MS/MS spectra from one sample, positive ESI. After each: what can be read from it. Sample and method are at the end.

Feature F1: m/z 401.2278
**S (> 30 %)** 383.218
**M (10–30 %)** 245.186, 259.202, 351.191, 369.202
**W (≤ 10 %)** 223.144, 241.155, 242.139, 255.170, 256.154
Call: Ion formula C19H33N2O7+; adduct and structure open. RT 47.3 min.
Peak formulas, by exact mass: 223.144 = C12H19N2O2+; 241.155 = C12H21N2O3+; 242.139 = C12H20NO4+; 245.186 = C12H25N2O3+; 255.170 = C13H23N2O3+; 256.154 = C13H22NO4+; 259.202 = C13H27N2O3+; 351.191 = C18H27N2O5+ (CH6O2 lost); 369.202 = C18H29N2O6+ (CH4O lost); 383.218 = C19H31N2O6+ (H2O lost)

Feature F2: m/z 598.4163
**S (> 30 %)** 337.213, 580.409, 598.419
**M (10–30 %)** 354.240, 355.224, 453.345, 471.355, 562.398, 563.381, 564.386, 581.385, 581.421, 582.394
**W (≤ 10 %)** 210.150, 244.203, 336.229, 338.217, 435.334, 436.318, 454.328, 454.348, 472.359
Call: C30H56N5O7+; most likely C30H55N5O7 as [M+H]+. No structure assigned. RT 43.5 min.
Peak formulas, by exact mass: 210.150 = C12H20NO2+; 244.203 = C12H26N3O2+; 336.229 = C18H30N3O3+; 337.213 = C18H29N2O4+; 354.240 = C18H32N3O4+; 355.224 = C18H31N2O5+; 454.328 = C24H44N3O5+; 562.398 = C30H52N5O5+ (2 H2O lost); 563.381 = C30H51N4O6+ (H2O + NH3 lost); 580.409 = C30H54N5O6+ (H2O lost); 598.419 = C30H56N5O7+ precursor

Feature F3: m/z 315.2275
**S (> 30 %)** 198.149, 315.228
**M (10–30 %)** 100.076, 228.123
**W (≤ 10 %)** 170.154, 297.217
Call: C16H31N2O4+; most likely C16H30N2O4 as [M+H]+. No structure assigned. RT 49.2 min.
Chance of each structure for C16H30N2O4 [M+H]+: CCCCCNC(=O)CCCCC(=O)NCCCCC(=O)O (in silico) 0.11; none of these 0.89
Peak formulas, by exact mass: 100.076 = C5H10NO+; 170.154 = C10H20NO+; 198.149 = C11H20NO2+; 228.123 = C11H18NO4+ (C5H13N lost); 297.217 = C16H29N2O3+ (H2O lost); 315.228 = C16H31N2O4+ precursor

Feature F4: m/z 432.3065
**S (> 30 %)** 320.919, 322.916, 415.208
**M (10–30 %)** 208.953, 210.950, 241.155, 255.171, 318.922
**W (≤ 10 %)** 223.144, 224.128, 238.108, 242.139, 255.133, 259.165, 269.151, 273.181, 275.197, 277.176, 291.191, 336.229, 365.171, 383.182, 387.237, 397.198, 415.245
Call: Unassigned. RT 46.9 min.

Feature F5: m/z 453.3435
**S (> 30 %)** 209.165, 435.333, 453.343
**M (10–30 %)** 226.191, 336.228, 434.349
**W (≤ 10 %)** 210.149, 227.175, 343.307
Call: Ion formula C24H45N4O4+; adduct and structure open. Likely class: Lactams. RT 47.7 min.
Peak formulas, by exact mass: 209.165 = C12H21N2O+; 210.149 = C12H20NO2+; 226.191 = C12H24N3O+; 227.175 = C12H23N2O2+; 336.228 = C18H30N3O3+; 343.307 = C18H39N4O2+; 435.333 = C24H43N4O3+ (H2O lost); 453.343 = C24H45N4O4+ precursor

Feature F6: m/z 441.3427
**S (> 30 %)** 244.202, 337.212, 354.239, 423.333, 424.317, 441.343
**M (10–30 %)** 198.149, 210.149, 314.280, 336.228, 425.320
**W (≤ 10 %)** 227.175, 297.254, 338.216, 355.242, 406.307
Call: C23H45N4O4+; most likely C23H44N4O4 as [M+H]+. No structure assigned. RT 50.1 min.
Peak formulas, by exact mass: 198.149 = C11H20NO2+; 210.149 = C12H20NO2+; 227.175 = C12H23N2O2+; 244.202 = C12H26N3O2+; 297.254 = C17H33N2O2+; 314.280 = C17H36N3O2+; 336.228 = C20H32O4+•; 354.239 = C18H32N3O4+ (C5H13N lost); 406.307 = C23H40N3O3+ (H2O + NH3 lost); 423.333 = C23H43N4O3+ (H2O lost); 424.317 = C23H42N3O4+ (NH3 lost); 441.343 = C23H45N4O4+ precursor

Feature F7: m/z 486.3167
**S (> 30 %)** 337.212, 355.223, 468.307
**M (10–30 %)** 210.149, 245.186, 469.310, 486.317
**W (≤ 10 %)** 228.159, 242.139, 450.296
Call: C24H44N3O7+; most likely C24H43N3O7 as [M+H]+. No structure assigned. RT 44.0 min.
Chance of each structure for C24H43N3O7 [M+H]+: O=C(O)CCCCCNC(=O)CCCCCNC(=O)CCCCCNC(=O)CCCCC(=O)O 0.25; none of these 0.75
Peak formulas, by exact mass: 210.149 = C12H20NO2+; 228.159 = C12H22NO3+; 242.139 = C12H20NO4+; 245.186 = C12H25N2O3+; 337.212 = C18H29N2O4+; 355.223 = C18H31N2O5+; 450.296 = C24H40N3O5+ (2 H2O lost); 468.307 = C24H42N3O6+ (H2O lost); 486.317 = C24H44N3O7+ precursor

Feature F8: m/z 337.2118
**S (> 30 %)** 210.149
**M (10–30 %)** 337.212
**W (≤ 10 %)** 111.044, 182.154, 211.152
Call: Best ion formula, uncertain: C18H29N2O4+. RT 47.3 min.
Peak formulas, by exact mass: 111.044 = C6H7O2+; 182.154 = C11H20NO+; 210.149 = C12H20NO2+; 337.212 = C18H29N2O4+ precursor

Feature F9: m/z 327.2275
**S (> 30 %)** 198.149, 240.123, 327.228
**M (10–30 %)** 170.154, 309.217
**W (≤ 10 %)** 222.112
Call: Best ion formula, uncertain: C17H31N2O4+. RT 49.9 min.
Peak formulas, by exact mass: 170.154 = C10H20NO+; 198.149 = C11H20NO2+; 240.123 = C12H18NO4+ (C5H13N lost); 309.217 = C17H29N2O3+ (H2O lost); 327.228 = C17H31N2O4+ precursor

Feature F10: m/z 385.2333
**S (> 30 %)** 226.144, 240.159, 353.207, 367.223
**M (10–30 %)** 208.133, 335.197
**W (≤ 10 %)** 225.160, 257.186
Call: C19H33N2O6+; most likely C19H32N2O6 as [M+H]+. No structure assigned. RT 47.4 min.
Peak formulas, by exact mass: 208.133 = C12H18NO2+; 225.160 = C12H21N2O2+; 226.144 = C12H20NO3+; 240.159 = C13H22NO3+; 257.186 = C13H25N2O3+; 335.197 = C18H27N2O4+ (CH6O2 lost); 353.207 = C18H29N2O5+ (CH4O lost); 367.223 = C19H31N2O5+ (H2O lost)

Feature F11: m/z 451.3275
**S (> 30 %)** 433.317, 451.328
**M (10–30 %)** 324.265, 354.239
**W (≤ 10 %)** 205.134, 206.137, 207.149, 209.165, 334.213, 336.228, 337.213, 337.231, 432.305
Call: Best ion formula, uncertain: C24H43N4O4+. RT 42.7 min.
Chance of each structure for C24H42N4O4 [M+H]+: O=C1CCCCC(=O)NCCCCCCNC(=O)CCCCC(=O)NCCCCC=CN1 (in silico) 0.12; none of these 0.88
Peak formulas, by exact mass: 205.134 = C12H17N2O+; 207.149 = C12H19N2O+; 209.165 = C12H21N2O+; 324.265 = C18H34N3O2+; 334.213 = C18H28N3O3+; 336.228 = C18H30N3O3+; 337.213 = C18H29N2O4+; 354.239 = C18H32N3O4+ (C6H11N lost); 433.317 = C24H41N4O3+ (H2O lost); 451.328 = C24H43N4O4+ precursor

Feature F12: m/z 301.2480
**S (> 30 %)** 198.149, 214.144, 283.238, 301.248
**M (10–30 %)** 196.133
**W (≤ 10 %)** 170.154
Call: C16H33N2O3+; most likely C16H32N2O3 as [M+H]+. No structure assigned. RT 48.7 min.
Peak formulas, by exact mass: 170.154 = C10H20NO+; 198.149 = C11H20NO2+; 214.144 = C11H20NO3+ (C5H13N lost); 283.238 = C16H31N2O2+ (H2O lost); 301.248 = C16H33N2O3+ precursor

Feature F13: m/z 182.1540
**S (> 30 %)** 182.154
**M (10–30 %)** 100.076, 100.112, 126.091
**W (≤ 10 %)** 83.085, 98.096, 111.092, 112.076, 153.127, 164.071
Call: C11H20NO+; most likely C11H19NO as [M+H]+. No structure assigned. RT 47.3 min.
Peak formulas, by exact mass: 83.085 = C6H11+ (C5H9NO lost); 98.096 = C6H12N+ (C5H8O lost); 100.076 = C5H10NO+ (C6H10 lost); 100.112 = C6H14N+ (C5H6O lost); 112.076 = C6H10NO+ (C5H10 lost); 126.091 = C7H12NO+ (C4H8 lost); 153.127 = C10H17O+ (CH3N lost); 182.154 = C11H20NO+ precursor

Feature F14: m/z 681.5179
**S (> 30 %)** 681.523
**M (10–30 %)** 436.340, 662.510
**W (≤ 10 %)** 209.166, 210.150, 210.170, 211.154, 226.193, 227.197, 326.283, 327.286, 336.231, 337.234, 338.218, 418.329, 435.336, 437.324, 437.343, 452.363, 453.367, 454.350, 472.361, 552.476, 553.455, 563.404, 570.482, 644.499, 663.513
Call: No confident match or formula. RT 47.7 min.

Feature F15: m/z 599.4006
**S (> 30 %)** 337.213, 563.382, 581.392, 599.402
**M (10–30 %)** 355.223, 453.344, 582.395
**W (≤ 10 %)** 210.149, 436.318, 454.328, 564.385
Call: C30H55N4O8+; most likely C30H54N4O8 as [M+H]+. No structure assigned. RT 46.8 min.
Chance of each structure for C30H54N4O8 [M+H]+: O=C(O)CCCCC(=O)NCCCCCCNC(=O)CCCCC(=O)NCCCCCCNC(=O)CCCCC(=O)O (in silico) 0.13; O=C(O)CCCCCNC(=O)CCCCCNC(=O)CCCCCNC(=O)CCCCCNC(=O)CCCCC(=O)O 0.05; O=C(O)CCCCCNC(=O)CCCCCNC(=O)CCCCC(=O)NCCCCCC(=O)NCCCCCC(=O)O 0.03; none of these 0.79
Peak formulas, by exact mass: 210.149 = C12H20NO2+; 337.213 = C18H29N2O4+; 355.223 = C18H31N2O5+; 436.318 = C24H42N3O4+; 453.344 = C24H45N4O4+; 454.328 = C24H44N3O5+; 563.382 = C30H51N4O6+ (2 H2O lost); 581.392 = C30H53N4O7+ (H2O lost); 599.402 = C30H55N4O8+ precursor

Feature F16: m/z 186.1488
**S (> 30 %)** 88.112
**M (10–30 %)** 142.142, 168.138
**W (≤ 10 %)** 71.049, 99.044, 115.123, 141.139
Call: C10H20NO2+; most likely C10H19NO2 as [M+H]+. No structure assigned. RT 44.9 min.
Chance of each structure for C10H19NO2 [M+H]+: N-(2-methylbutyl)-4-oxopentanamide, CCC(C)CNC(=O)CCC(C)=O 0.15; 4-oxo-N-pentylpentanamide, CCCCCNC(=O)CCC(C)=O 0.06; none of these 0.79
Peak formulas, by exact mass: 71.049 = C4H7O+; 88.112 = C5H14N+ (C5H6O2 lost); 99.044 = C5H7O2+ (C5H13N lost); 168.138 = C10H18NO+ (H2O lost)

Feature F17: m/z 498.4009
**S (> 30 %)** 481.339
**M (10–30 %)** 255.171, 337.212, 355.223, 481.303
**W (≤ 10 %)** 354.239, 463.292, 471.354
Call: Unassigned. RT 43.4 min.

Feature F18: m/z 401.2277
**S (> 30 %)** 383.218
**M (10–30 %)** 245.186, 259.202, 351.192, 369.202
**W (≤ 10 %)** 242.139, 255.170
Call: C19H33N2O7+; most likely C19H32N2O7 as [M+H]+. No structure assigned. RT 46.8 min.
Peak formulas, by exact mass: 242.139 = C12H20NO4+; 245.186 = C12H25N2O3+; 255.170 = C13H23N2O3+; 259.202 = C13H27N2O3+; 351.192 = C18H27N2O5+ (CH6O2 lost); 369.202 = C18H29N2O6+ (CH4O lost); 383.218 = C19H31N2O6+ (H2O lost)

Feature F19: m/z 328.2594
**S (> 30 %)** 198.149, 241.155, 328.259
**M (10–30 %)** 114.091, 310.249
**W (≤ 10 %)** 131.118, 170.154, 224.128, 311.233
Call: C17H34N3O3+; most likely C17H33N3O3 as [M+H]+. No structure assigned. RT 46.8 min.
Peak formulas, by exact mass: 114.091 = C6H12NO+; 131.118 = C6H15N2O+; 170.154 = C10H20NO+; 198.149 = C11H20NO2+; 241.155 = C12H21N2O3+ (C5H13N lost); 310.249 = C17H32N3O2+ (H2O lost); 311.233 = C17H31N2O3+ (NH3 lost); 328.259 = C17H34N3O3+ precursor

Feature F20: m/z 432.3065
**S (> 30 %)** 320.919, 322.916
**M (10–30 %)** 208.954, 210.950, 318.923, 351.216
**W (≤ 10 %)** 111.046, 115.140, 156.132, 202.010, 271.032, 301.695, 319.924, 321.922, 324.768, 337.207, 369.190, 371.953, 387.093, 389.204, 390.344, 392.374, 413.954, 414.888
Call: Unassigned. RT 48.4 min.

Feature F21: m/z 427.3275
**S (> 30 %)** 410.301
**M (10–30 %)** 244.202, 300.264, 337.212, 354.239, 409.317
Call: C22H43N4O4+; most likely C22H42N4O4 as [M+H]+. No structure assigned. RT 45.5 min.
Peak formulas, by exact mass: 244.202 = C12H26N3O2+; 300.264 = C16H34N3O2+; 354.239 = C18H32N3O4+ (C4H11N lost); 409.317 = C22H41N4O3+ (H2O lost); 410.301 = C22H40N3O4+ (NH3 lost)

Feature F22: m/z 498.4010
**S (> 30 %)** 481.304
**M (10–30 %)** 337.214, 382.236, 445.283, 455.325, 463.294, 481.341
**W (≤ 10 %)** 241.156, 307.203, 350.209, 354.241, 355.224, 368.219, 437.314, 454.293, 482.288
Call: Unassigned. RT 42.8 min.

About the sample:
Source given for the study: environmental samples
Acquired on: LTQ Orbitrap Velos Pro
Preparation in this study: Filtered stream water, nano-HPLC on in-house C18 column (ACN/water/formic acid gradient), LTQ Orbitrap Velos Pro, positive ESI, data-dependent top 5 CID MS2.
Study design: Stream water from hydraulic-fracturing-impacted and unimpacted streams was amended with the biocide DBNPA and incubated in microcosms. The study looks for DBNPA degradation products and brominated by-products over time in biotic and abiotic microcosms.
Treatment: DBNPA biocide
Microcosm type: abiotic
Health: hydraulic fracturing unimpacted
Time: day 0
Material: stream water
Setting: West Elk stream
Study: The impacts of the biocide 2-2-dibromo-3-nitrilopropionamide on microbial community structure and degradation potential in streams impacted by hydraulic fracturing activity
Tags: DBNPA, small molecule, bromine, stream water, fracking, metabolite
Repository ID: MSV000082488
